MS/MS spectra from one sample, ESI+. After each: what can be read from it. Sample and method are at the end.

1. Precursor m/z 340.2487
95.0856; 100 [C7H11+] / 305.2110; 84 [C19H29O3+ (H2O + NH3 lost)] / 287.2006; 40 [C19H27O2+ (2 H2O + NH3 lost)] / 181.1222; 14 [C11H17O2+ (C8H17NO2 lost)] / 209.1170; 13 [C12H17O3+ (C7H17NO lost)] / 121.1011; 13 [C9H13+] / 229.1587; 12 [C16H21O+ (C3H13NO3 lost)] / 113.0961; 10 [C7H13O+] / 135.1167; 9 [C10H15+] / 109.1012; 8 [C8H13+] / 93.0700; 8 [C7H9+] / 135.0804; 8 [C9H11O+] / 161.0961; 7 [C11H13O+ (C8H21NO3 lost)] / 107.0855; 6 [C8H11+] / 186.1489; 6 [C10H20NO2+ (C9H14O2 lost)] / 269.1898; 6 [C19H25O+ (H9NO3 lost)] / 119.0856; 5 [C9H11+] / 157.1012; 5 [C12H13+ (C7H21NO4 lost)] / 133.1011; 5 [C10H13+] / 137.0962; 5 [C9H13O+] / 121.0648; 5 [C8H9O+] / 175.1115; 5 [C12H15O+ (C7H19NO3 lost)]
Assignment: Composition C19H34NO4+; not identified further. tR 9.4 min.

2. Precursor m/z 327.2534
277.2163; 100 [C18H29O2+ (CH6O2 lost)] / 121.1012; 78 [C9H13+] / 139.1117; 74 [C9H15O+ (C10H20O3 lost)] / 95.0856; 45 [C7H11+] / 309.2427; 44 [C19H33O3+ (H2O lost)] / 113.0961; 42 [C7H13O+] / 85.1013; 39 [C6H13+] / 81.0701; 39 [C6H9+] / 217.1435; 34 [C11H21O4+ (C8H14 lost)] / 111.0441; 33 [C6H7O2+] / 295.2269; 31 [C18H31O3+ (CH4O lost)] / 93.0700; 31 [C7H9+] / 183.1381; 30 [C11H19O2+ (C8H16O2 lost)] / 149.0961; 26 [C10H13O+ (C9H22O3 lost)] / 107.0856; 26 [C8H11+] / 101.0597; 25 [C5H9O2+] / 155.1067; 22 [C9H15O2+ (C10H20O2 lost)] / 97.1012; 19 [C7H13+] / 99.0805; 16 [C6H11O+] / 83.0493; 16 [C5H7O+] / 129.0546; 15 [C6H9O3+ (C13H26O lost)] / 141.1274; 15 [C9H17O+ (C10H18O3 lost)]
Assignment: Likely formula C19H34O4 ([M+H]+, ion C19H35O4+). Likely class: Fatty Acyls. tR 9.6 min.

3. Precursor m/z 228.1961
95.0855; 100 [C7H11+ (C6H15NO2 lost)] / 109.1011; 65 [C8H13+ (C5H13NO2 lost)] / 175.1480; 63 [C13H19+ (2 H2O + NH3 lost)] / 81.0700; 43 [C6H9+ (C7H17NO2 lost)] / 83.0856; 36 [C6H11+ (C7H15NO2 lost)] / 97.1011; 26 [C7H13+ (C6H13NO2 lost)] / 193.1586; 26 [C13H21O+ (H2O + NH3 lost)] / 133.1010; 23 [C10H13+ (C3H13NO2 lost)] / 119.0854; 19 [C9H11+ (C4H15NO2 lost)] / 147.1167; 13 [C11H15+ (C2H11NO2 lost)] / 93.0699; 12 [C7H9+ (C6H17NO2 lost)] / 151.1480; 11 [C11H19+ (C2H7NO2 lost)] / 111.0804; 10 [C7H11O+ (C6H15NO lost)] / 228.1958; 10 [precursor] / 97.0648; 8 [C6H9O+ (C7H17NO lost)] / 137.0960; 8 / 123.1167; 8 [C9H15+ (C4H11NO2 lost)] / 211.1691; 8 [C13H23O2+ (NH3 lost)] / 107.0854; 8 [C8H11+ (C5H15NO2 lost)] / 105.0698; 7 [C8H9+ (C5H17NO2 lost)] / 149.1324; 7 [C11H17+ (C2H9NO2 lost)] / 135.1167; 7 [C10H15+ (C3H11NO2 lost)]
Assignment: Composition C13H26NO2+; not identified further. Likely class: Fatty Acyls. tR 9.4 min.

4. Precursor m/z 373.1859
187.0963; 100 [C9H15O4+ (C9H14O4 lost)] / 111.0440; 73 [C6H7O2+] / 373.1856; 35 [precursor] / 129.0545; 27 [C6H9O3+] / 101.0597; 26 [C5H9O2+] / 169.0858; 18 [C9H13O3+] / 83.0492; 14 [C5H7O+] / 227.1277; 11 [C12H19O4+ (C6H10O4 lost)] / 147.0651; 6 [C6H11O4+] / 245.1382; 6 [C12H21O5+ (C6H8O3 lost)] / 115.0865; 4 / 95.0855; 4 / 141.0908; 3 / 85.0285; 3 / 123.0803; 2
Assignment: Composition C18H29O8+; not identified further. tR 9.0 min.

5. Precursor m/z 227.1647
109.1012; 100 [C8H13+ (C5H10O3 lost)] / 95.0855; 67 [C7H11+ (C6H12O3 lost)] / 125.0596; 62 [C7H9O2+ (C6H14O lost)] / 139.0752; 61 [C8H11O2+ (C5H12O lost)] / 123.1167; 57 [C9H15+ (C4H8O3 lost)] / 107.0855; 51 [C8H11+ (C5H12O3 lost)] / 81.0700; 48 [C6H9+ (C7H14O3 lost)] / 121.1011; 42 [C9H13+ (C4H10O3 lost)] / 153.0909; 40 [C9H13O2+ (C4H10O lost)] / 127.0753; 31 [C7H11O2+ (C6H12O lost)] / 163.1480; 30 [C12H19+ (CH2O2 + H2O lost)] / 93.0699; 28 [C7H9+ (C6H14O3 lost)] / 151.1480; 21 [C11H19+ (C2H4O3 lost)] / 83.0856; 20 [C6H11+ (C7H12O3 lost)] / 109.0648; 19 [C7H9O+ (C6H14O2 lost)] / 85.0648; 19 [C5H9O+ (C8H14O2 lost)] / 101.0961; 19 [C6H13O+ (C7H10O2 lost)] / 135.1167; 18 [C10H15+ (C3H8O3 lost)] / 95.0491; 15 [C6H7O+ (C7H16O2 lost)] / 97.0648; 15 [C6H9O+ (C7H14O2 lost)] / 125.0960; 13 [C8H13O+ (C5H10O2 lost)] / 111.0805; 13 [C7H11O+ (C6H12O2 lost)]
Assignment: Likely formula C13H22O3 ([M+H]+, ion C13H23O3+). tR 9.8 min.

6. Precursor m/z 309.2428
277.2163; 100 [C18H29O2+ (CH4O lost)] / 309.2408; 66 [precursor] / 291.1965; 40 / 95.0856; 36 [C7H11+] / 121.1012; 30 [C9H13+ (C10H20O3 lost)] / 107.0856; 28 [C8H11+] / 99.0806; 28 [C6H11O+] / 109.1012; 27 [C8H13+] / 81.0701; 27 [C6H9+] / 93.0700; 25 [C7H9+] / 151.1120; 24 [C10H15O+ (C9H18O2 lost)] / 133.1011; 21 [C10H13+ (C9H20O3 lost)] / 119.0857; 20 [C9H11+ (C10H22O3 lost)] / 135.1171; 18 [C10H15+ (C9H18O3 lost)] / 147.1168; 17 [C11H15+ (C8H18O3 lost)] / 263.2005; 17 [C17H27O2+ (C2H6O lost)] / 123.0803; 16 [C8H11O+ (C11H22O2 lost)] / 105.0699; 15 [C8H9+] / 165.1272; 15 [C11H17O+ (C8H16O2 lost)] / 273.1843; 14 / 95.0492; 14 [C6H7O+] / 125.0962; 14 [C8H13O+ (C11H20O2 lost)]
Assignment: Composition C19H33O3+; not identified further. tR 9.6 min.

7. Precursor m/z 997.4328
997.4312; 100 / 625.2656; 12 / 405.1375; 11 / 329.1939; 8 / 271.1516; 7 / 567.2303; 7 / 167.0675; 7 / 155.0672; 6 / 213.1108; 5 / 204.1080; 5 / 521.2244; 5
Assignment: Not annotated. tR 8.9 min.

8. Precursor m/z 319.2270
261.1849; 100 [C17H25O2+ (C3H6O lost)] / 319.2261; 91 [precursor] / 301.2160; 84 [C20H29O2+ (H2O lost)] / 233.1538; 62 [C15H21O2+ (C5H10O lost)] / 109.1011; 53 [C8H13+] / 95.0855; 49 [C7H11+] / 107.0853; 45 [C8H11+] / 81.0700; 39 [C6H9+] / 121.1011; 39 [C9H13+ (C11H18O3 lost)] / 93.0698; 36 [C7H9+] / 147.1168; 34 [C11H15+ (C9H16O3 lost)] / 245.1537; 34 [C16H21O2+ (C4H10O lost)] / 301.1794; 34 / 133.1011; 32 [C10H13+ (C10H18O3 lost)] / 119.0854; 31 [C9H11+] / 283.2057; 29 [C20H27O+ (2 H2O lost)] / 145.1009; 28 [C11H13+ (C9H18O3 lost)] / 135.1170; 27 [C10H15+ (C10H16O3 lost)] / 171.1165; 27 [C13H15+ (C7H16O3 lost)] / 159.1170; 26 [C12H15+ (C8H16O3 lost)] / 135.0806; 25 [C9H11O+ (C11H20O2 lost)] / 173.1323; 25 [C13H17+ (C7H14O3 lost)]
Assignment: Composition C20H31O3+; not identified further. tR 9.9 min.

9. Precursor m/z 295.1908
221.1174; 100 [C13H17O3+ (C4H10O lost)] / 85.0285; 80 [C4H5O2+] / 101.0234; 36 [C4H5O3+ (C13H22O lost)] / 175.1118; 33 [C12H15O+ (C5H12O3 lost)] / 193.1223; 30 [C12H17O2+ (C5H10O2 lost)] / 139.1117; 24 [C9H15O+ (C8H12O3 lost)] / 239.1278; 23 [C13H19O4+ (C4H8 lost)] / 295.1908; 23 [precursor] / 203.1065; 14 / 83.0857; 13 [C6H11+] / 133.1012; 13 [C10H13+ (C7H14O4 lost)] / 161.0961; 12 [C11H13O+ (C6H14O3 lost)] / 121.1012; 11 [C9H13+ (C8H14O4 lost)] / 277.2163; 11 / 165.0547; 11 [C9H9O3+ (C8H18O lost)] / 179.1067; 10 [C11H15O2+ (C6H12O2 lost)] / 95.0856; 7 [C7H11+] / 107.0855; 7 [C8H11+ (C9H16O4 lost)] / 119.0856; 7 [C9H11+ (C8H16O4 lost)] / 137.0597; 7 [C8H9O2+ (C9H18O2 lost)] / 109.1012; 7 [C8H13+ (C9H14O4 lost)] / 81.0701; 7 [C6H9+]
Assignment: Likely formula C17H26O4 ([M+H]+, ion C17H27O4+). tR 9.6 min.

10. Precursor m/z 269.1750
109.1012; 100 [C8H13+ (C7H12O4 lost)] / 95.0855; 83 [C7H11+ (C8H14O4 lost)] / 153.0909; 82 [C9H13O2+ (C6H12O2 lost)] / 107.0855; 61 [C8H11+ (C7H14O4 lost)] / 123.1168; 60 [C9H15+ (C6H10O4 lost)] / 121.1011; 57 [C9H13+ (C6H12O4 lost)] / 209.1533; 53 [C13H21O2+ (C2H4O2 lost)] / 125.0961; 48 [C8H13O+ (C7H12O3 lost)] / 269.1758; 48 [precursor] / 163.1480; 47 [C12H19+ (C3H6O4 lost)] / 165.1639; 42 [C12H21+ (C3H4O4 lost)] / 251.1640; 37 [C15H23O3+ (H2O lost)] / 81.0700; 37 [C6H9+ (C9H16O4 lost)] / 135.1168; 36 [C10H15+ (C5H10O4 lost)] / 233.1540; 33 [C15H21O2+ (2 H2O lost)] / 93.0699; 32 [C7H9+ (C8H16O4 lost)] / 139.0752; 32 [C8H11O2+ (C7H14O2 lost)] / 205.1589; 30 [C14H21O+ (CH2O2 + H2O lost)] / 167.0704; 29 [C9H11O3+ (C6H14O lost)] / 251.1070; 28 / 123.0806; 27 [C8H11O+ (C7H14O3 lost)] / 151.1480; 25 [C11H19+ (C4H6O4 lost)]
Assignment: Composition C15H25O4+; not identified further. tR 9.4 min.

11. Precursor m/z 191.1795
135.1167; 100 [C10H15+ (C4H8 lost)] / 121.1011; 29 [C9H13+ (C5H10 lost)] / 191.1793; 28 [precursor] / 107.0855; 27 [C8H11+ (C6H12 lost)] / 83.0856; 16 [C6H11+ (C8H12 lost)] / 119.0855; 14 [C9H11+ (C5H12 lost)] / 93.0699; 12 [C7H9+ (C7H14 lost)] / 149.1324; 11 [C11H17+ (C3H6 lost)] / 91.0542; 6 [C7H7+ (C7H16 lost)] / 109.1012; 6 [C8H13+ (C6H10 lost)] / 105.0699; 5 [C8H9+ (C6H14 lost)] / 95.0855; 5 [C7H11+ (C7H12 lost)] / 133.1011; 4 [C10H13+ (C4H10 lost)] / 173.0961; 4 / 145.1010; 3 / 79.0543; 3 / 97.1012; 2 / 120.0933; 2
Assignment: Composition C14H23+; not identified further. tR 9.4 min.

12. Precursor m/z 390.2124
373.1857; 100 [C18H29O8+ (NH3 lost)] / 187.0963; 97 [C9H15O4+] / 111.0440; 46 [C6H7O2+] / 129.0545; 17 [C6H9O3+] / 169.0858; 17 [C9H13O3+] / 101.0597; 13 [C5H9O2+] / 227.1277; 13 [C12H19O4+ (C6H13NO4 lost)] / 245.1383; 8 [C12H21O5+ (C6H11NO3 lost)] / 83.0492; 7 [C5H7O+] / 147.0651; 4 [C6H11O4+] / 95.0855; 2
Assignment: Composition C18H32NO8+; not identified further. Likely class: Carboxylic acids and derivatives. tR 9.1 min.

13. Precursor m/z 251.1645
251.1645; 100 [precursor] / 195.1015; 87 [C11H15O3+ (C4H8 lost)] / 139.0389; 16 [C7H7O3+ (C8H16 lost)] / 233.1541; 3 / 177.0910; 2 / 95.0855; 2
Assignment: Composition C15H23O3+; not identified further. Likely class: Benzene and substituted derivatives. tR 9.7 min.

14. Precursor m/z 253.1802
127.0753; 100 [C7H11O2+ (C8H14O lost)] / 95.0491; 88 [C6H7O+ (C9H18O2 lost)] / 121.1012; 13 [C9H13+ (C6H12O3 lost)] / 119.0855; 10 [C9H11+ (C6H14O3 lost)] / 179.1430; 10 [C12H19O+ (C3H6O2 lost)] / 221.1537; 9 [C14H21O2+ (CH4O lost)] / 235.1692; 9 [C15H23O2+ (H2O lost)] / 107.0855; 8 [C8H11+ (C7H14O3 lost)] / 163.1117; 7 [C11H15O+ (C4H10O2 lost)] / 133.1010; 7 [C10H13+ (C5H12O3 lost)] / 95.0855; 7 [C7H11+ (C8H14O3 lost)] / 85.0649; 7 [C5H9O+ (C10H16O2 lost)] / 175.1480; 6 [C13H19+ (C2H6O3 lost)] / 81.0700; 6 [C6H9+ (C9H16O3 lost)] / 145.1010; 6 / 109.0648; 6 [C7H9O+ (C8H16O2 lost)] / 203.1430; 6 [C14H19O+ (CH6O2 lost)] / 161.1324; 6 [C12H17+ (C3H8O3 lost)] / 159.1168; 6 [C12H15+ (C3H10O3 lost)] / 177.1272; 6 [C12H17O+ (C3H8O2 lost)] / 109.1011; 6 [C8H13+ (C7H12O3 lost)] / 189.1637; 5 [C14H21+ (CH2O2 + H2O lost)]
Assignment: Likely formula C15H24O3 ([M+H]+, ion C15H25O3+). tR 8.9 min.

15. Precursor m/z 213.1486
139.0752; 100 [C8H11O2+ (C4H10O lost)] / 111.0804; 54 [C7H11O+ (C5H10O2 lost)] / 125.0596; 48 [C7H9O2+ (C5H12O lost)] / 97.1012; 18 [C7H13+ (C5H8O3 lost)] / 213.1479; 11 [precursor] / 195.1379; 7 [C12H19O2+ (H2O lost)] / 97.0648; 7 [C6H9O+ (C6H12O2 lost)] / 83.0857; 6 [C6H11+ (C6H10O3 lost)] / 93.0699; 6 [C7H9+ (C5H12O3 lost)] / 149.1324; 5 [C11H17+ (CH2O2 + H2O lost)] / 167.1429; 3 / 95.0855; 3 / 135.1167; 3 / 107.0856; 2 / 109.1011; 2 / 97.0284; 2
Assignment: Composition C12H21O3+; not identified further. tR 9.0 min.

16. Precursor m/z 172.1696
172.1693; 100 [precursor] / 88.0756; 22 [C4H10NO+ (C6H12 lost)] / 102.0912; 13 [C5H12NO+ (C5H10 lost)] / 116.1068; 3 [C6H14NO+ (C4H8 lost)] / 85.1012; 1 [C6H13+ (C4H9NO lost)] / 100.0756; 1 [C5H10NO+ (C5H12 lost)] / 95.0854; 1 / 130.1224; 1 / 86.0600; 1 / 81.0700; 1 / 83.0856; 1
Assignment: Likely formula C10H21NO ([M+H]+, ion C10H22NO+). tR 9.0 min.
Chance of each structure for C10H21NO [M+H]+: 0.20 Decanamide, CCCCCCCCCC(N)=O | 0.80 none of these

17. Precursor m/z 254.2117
95.0855; 100 [C7H11+ (C8H17NO2 lost)] / 109.1012; 71 [C8H13+ (C7H15NO2 lost)] / 81.0700; 55 [C6H9+ (C9H19NO2 lost)] / 237.1849; 31 [C15H25O2+ (NH3 lost)] / 121.1011; 30 [C9H13+ (C6H15NO2 lost)] / 135.1167; 28 [C10H15+ (C5H13NO2 lost)] / 254.2118; 19 [precursor] / 201.1636; 17 [C15H21+ (2 H2O + NH3 lost)] / 93.0699; 17 [C7H9+ (C8H19NO2 lost)] / 107.0855; 16 [C8H11+ (C7H17NO2 lost)] / 123.1168; 13 [C9H15+ (C6H13NO2 lost)] / 83.0856; 11 [C6H11+ (C9H17NO2 lost)] / 219.1745; 11 [C15H23O+ (H2O + NH3 lost)] / 119.0855; 11 [C9H11+ (C6H17NO2 lost)] / 79.0544; 10 [C6H7+ (C9H21NO2 lost)] / 97.1012; 10 [C7H13+ (C8H15NO2 lost)] / 145.1011; 9 / 191.1792; 9 [C14H23+ (CH5NO2 lost)] / 137.0960; 8 [C9H13O+ (C6H15NO lost)] / 99.0804; 7 [C6H11O+ (C9H17NO lost)] / 133.1011; 7 [C10H13+ (C5H15NO2 lost)] / 149.1324; 6 [C11H17+ (C4H11NO2 lost)]
Assignment: Composition C15H28NO2+; not identified further. tR 9.3 min.

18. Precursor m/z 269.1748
195.1378; 100 [C12H19O2+ (C3H6O2 lost)] / 109.1011; 24 [C8H13+ (C7H12O4 lost)] / 149.1324; 15 [C11H17+ (C4H8O4 lost)] / 269.1747; 14 [precursor] / 139.0752; 14 [C8H11O2+ (C7H14O2 lost)] / 151.1480; 13 [C11H19+ (C4H6O4 lost)] / 135.0804; 12 [C9H11O+ (C6H14O3 lost)] / 95.0855; 11 [C7H11+ (C8H14O4 lost)] / 137.0959; 10 [C9H13O+ (C6H12O3 lost)] / 193.1584; 9 [C13H21O+ (C2H4O3 lost)] / 167.1429; 9 [C11H19O+ (C4H6O3 lost)] / 107.0854; 8 [C8H11+ (C7H14O4 lost)] / 191.1427; 8 [C13H19O+ (C2H6O3 lost)] / 125.0960; 6 [C8H13O+ (C7H12O3 lost)] / 251.2009; 6 / 111.0803; 6 [C7H11O+ (C8H14O3 lost)] / 81.0700; 6 [C6H9+ (C9H16O4 lost)] / 175.1481; 6 [C13H19+ (C2H6O4 lost)] / 123.1167; 6 [C9H15+ (C6H10O4 lost)] / 121.1011; 5 [C9H13+ (C6H12O4 lost)] / 237.1484; 5 [C14H21O3+ (CH4O lost)] / 83.0856; 5 [C6H11+ (C9H14O4 lost)]
Assignment: Likely formula C15H24O4 ([M+H]+, ion C15H25O4+). tR 9.8 min.

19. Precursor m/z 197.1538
197.1534; 100 [precursor] / 123.0804; 14 [C8H11O+ (C4H10O lost)] / 95.0855; 11 [C7H11+ (C5H10O2 lost)] / 127.0753; 10 [C7H11O2+ (C5H10 lost)] / 151.1481; 5 [C11H19+ (CH2O2 lost)] / 97.1012; 5 [C7H13+ (C5H8O2 lost)] / 141.0909; 5 [C8H13O2+ (C4H8 lost)] / 109.1011; 5 [C8H13+ (C4H8O2 lost)] / 109.0648; 4 [C7H9O+ (C5H12O lost)] / 83.0856; 4 [C6H11+ (C6H10O2 lost)] / 81.0700; 4 [C6H9+ (C6H12O2 lost)] / 83.0492; 3 [C5H7O+ (C7H14O lost)] / 126.0675; 2 / 179.1429; 1 [C12H19O+ (H2O lost)] / 113.1324; 1 [C8H17+ (C4H4O2 lost)] / 79.0544; 1 [C6H7+ (C6H14O2 lost)] / 85.0649; 1 [C5H9O+ (C7H12O lost)] / 113.0597; 1
Assignment: Likely formula C12H20O2 ([M+H]+, ion C12H21O2+). tR 9.6 min.
Chance of each structure for C12H20O2 [M+H]+: 0.09 3,4,5-Trimethyl-5-pentyl-5H-furan-2-one, CCCCCC1(C)OC(=O)C(C)=C1C | 0.04 2-hexyl-2,5-dimethylfuran-3-one, CCCCCCC1(C)OC(C)=CC1=O | 0.03 4-hexyl-5,5-dimethylfuran-2-one, CCCCCCC1=CC(=O)OC1(C)C | 0.84 none of these

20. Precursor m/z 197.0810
179.0701; 100 [C10H11O3+ (H2O lost)] / 197.0807; 97 [precursor] / 151.0753; 41 [C9H11O2+ (CH2O2 lost)] / 155.0702; 15 [C8H11O3+ (C2H2O lost)] / 123.0803; 6 [C8H11O+ (C2H2O3 lost)] / 95.0855; 5 / 133.0647; 5 [C9H9O+ (CH2O2 + H2O lost)] / 137.0960; 4 / 91.0542; 4 [C7H7+ (C3H6O4 lost)] / 119.0491; 3 [C8H7O+ (C2H6O3 lost)] / 137.0596; 3 [C8H9O2+ (C2H4O2 lost)] / 109.1011; 2
Assignment: [M+H]+, C10H12O4, Oc1cc(OC)cc(OC)c1C(C)=O, Xanthoxylin [level 2]. tR 8.9 min.

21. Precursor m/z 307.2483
89.0598; 100 [C4H9O2+] / 195.1228; 44 [C8H19O5+ (C8H16 lost)] / 133.0859; 42 [C6H13O3+ (C10H22O2 lost)] / 289.1804; 8 / 151.0966; 8 [C6H15O4+ (C10H20O lost)] / 107.0703; 7 [C4H11O3+] / 105.0336; 7 / 177.1123; 7 [C8H17O4+ (C8H18O lost)] / 121.1014; 7 [C9H13+ (C7H22O5 lost)] / 289.2162; 7 / 243.1017; 6 / 107.0855; 6 [C8H11+] / 109.1014; 6 [C8H13+ (C8H22O5 lost)] / 95.0855; 5 [C7H11+] / 119.0858; 5 [C9H11+ (C7H24O5 lost)] / 145.1010; 5 [C11H13+ (C5H22O5 lost)] / 159.1169; 5 [C12H15+ (C4H20O5 lost)] / 93.0700; 5 [C7H9+] / 163.1119; 5 [C11H15O+ (C5H20O4 lost)] / 81.0701; 5 [C6H9+] / 173.1327; 4 / 109.0648; 4 [C7H9O+ (C9H26O4 lost)]
Assignment: Likely formula C16H34O5 ([M+H]+, ion C16H35O5+). Likely class: Organooxygen compounds. tR 9.6 min.
Chance of each structure for C16H34O5 [M+H]+: 0.28 CCCCCCCCOCCOCCOCCOCCO | 0.72 none of these

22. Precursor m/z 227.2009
95.0855; 100 [C7H11+ (C7H16O2 lost)] / 109.1012; 87 [C8H13+ (C6H14O2 lost)] / 139.0753; 76 / 121.1011; 49 [C9H13+ (C5H14O2 lost)] / 107.0855; 48 [C8H11+ (C6H16O2 lost)] / 151.1481; 47 [C11H19+ (C3H8O2 lost)] / 123.1167; 40 [C9H15+ (C5H12O2 lost)] / 135.1167; 39 / 93.0699; 37 [C7H9+ (C7H18O2 lost)] / 149.1324; 36 [C11H17+ (C3H10O2 lost)] / 191.1793; 31 [C14H23+ (2 H2O lost)] / 81.0700; 27 [C6H9+ (C8H18O2 lost)] / 153.0910; 26 / 83.0856; 22 [C6H11+ (C8H16O2 lost)] / 125.0597; 22 / 167.1430; 21 [C11H19O+ (C3H8O lost)] / 163.1481; 20 [C12H19+ (C2H8O2 lost)] / 111.0804; 18 [C7H11O+ (C7H16O lost)] / 195.1379; 17 / 209.1533; 14 / 167.1067; 11 / 85.0649; 10 [C5H9O+ (C9H18O lost)]
Assignment: Likely formula C14H26O2 ([M+H]+, ion C14H27O2+). tR 9.7 min.

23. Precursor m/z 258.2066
226.1799; 100 [C13H24NO2+ (CH4O lost)] / 180.1744; 31 [C12H22N+ (C2H6O3 lost)] / 163.1479; 28 [C12H19+ (C2H9NO3 lost)] / 81.0699; 13 [C6H9+ (C8H19NO3 lost)] / 181.1583; 12 [C12H21O+ (C2H7NO2 lost)] / 107.0854; 12 [C8H11+ (C6H17NO3 lost)] / 95.0854; 11 [C7H11+ (C7H17NO3 lost)] / 173.1323; 11 [C13H17+ (CH11NO3 lost)] / 83.0855; 10 [C6H11+ (C8H17NO3 lost)] / 208.1692; 10 [C13H22NO+ (CH6O2 lost)] / 121.1010; 9 [C9H13+ (C5H15NO3 lost)] / 97.1010; 8 [C7H13+ (C7H15NO3 lost)] / 93.0698; 5 [C7H9+ (C7H19NO3 lost)] / 198.1849; 5 [C12H24NO+ (C2H4O2 lost)] / 97.0647; 4 [C6H9O+ (C8H19NO2 lost)] / 111.0802; 4 / 131.0853; 3 / 109.1010; 3 / 135.1165; 3 / 191.1427; 3 / 124.1119; 3 / 125.0959; 2
Assignment: Likely formula C14H27NO3 ([M+H]+, ion C14H28NO3+). Likely class: Fatty Acyls. tR 9.1 min.
Chance of each structure for C14H27NO3 [M+H]+: 0.09 COC(=O)CCCCCCCCCCCC(N)=O (in silico) | 0.03 14-amino-14-oxotetradecanoic acid, NC(=O)CCCCCCCCCCCCC(=O)O (in silico) | 0.88 none of these

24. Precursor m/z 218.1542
119.0491; 100 [C8H7O+ (C6H13N lost)] / 218.1539; 73 [precursor] / 164.1069; 34 [C10H14NO+ (C4H6 lost)] / 146.0962; 4 / 118.0650; 3 / 109.0648; 2 / 93.0700; 2 / 91.0541; 2
Assignment: Likely formula C14H19NO ([M+H]+, ion C14H20NO+). Likely class: Benzene and substituted derivatives. tR 9.4 min.

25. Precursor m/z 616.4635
117.0910; 100 [C6H13O2+] / 175.1329; 43 [C9H19O3+] / 115.0753; 16 [C6H11O2+] / 233.1749; 15 [C12H25O4+] / 83.0493; 7 [C5H7O+] / 101.0962; 5 [C6H13O+] / 99.0805; 5 [C6H11O+] / 104.9827; 5 [C2HO5+] / 187.0959; 4 / 127.0753; 4 / 81.0701; 3 / 87.0440; 3 / 111.0440; 3 / 89.0598; 3 / 447.3465; 3 / 97.0650; 3 / 291.2176; 3 / 244.2640; 2
Assignment: [M+NH4]+ of C30H62O11: PPG (10), CC(O)COC(C)COC(C)COC(C)COC(C)COC(C)COC(C)COC(C)COC(C)COC(C)CO, or an isomer much like it. Likely class: Organooxygen compounds. tR 9.1 min.
Chance of each structure for C30H62O11 [M+NH4]+: 0.47 PPG (10), CC(O)COC(C)COC(C)COC(C)COC(C)COC(C)COC(C)COC(C)COC(C)COC(C)CO | 0.10 CC(O)COC(C)COC(C)COC(C)COC(C)COCC(C)OCC(C)OCC(C)OCC(C)OCC(C)O | 0.43 none of these

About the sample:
Source given for the study: environmental samples
Acquired on: Q Exactive
Preparation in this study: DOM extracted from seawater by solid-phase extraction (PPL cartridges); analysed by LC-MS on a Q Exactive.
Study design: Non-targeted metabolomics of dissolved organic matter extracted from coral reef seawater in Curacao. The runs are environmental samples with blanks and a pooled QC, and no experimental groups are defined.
Extract: solid-phase extraction (PPL)
Setting: coral reef
Method: Q Exactive LC-MS
Material: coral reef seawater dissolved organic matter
Project: DOM - Curacao Coral Reef
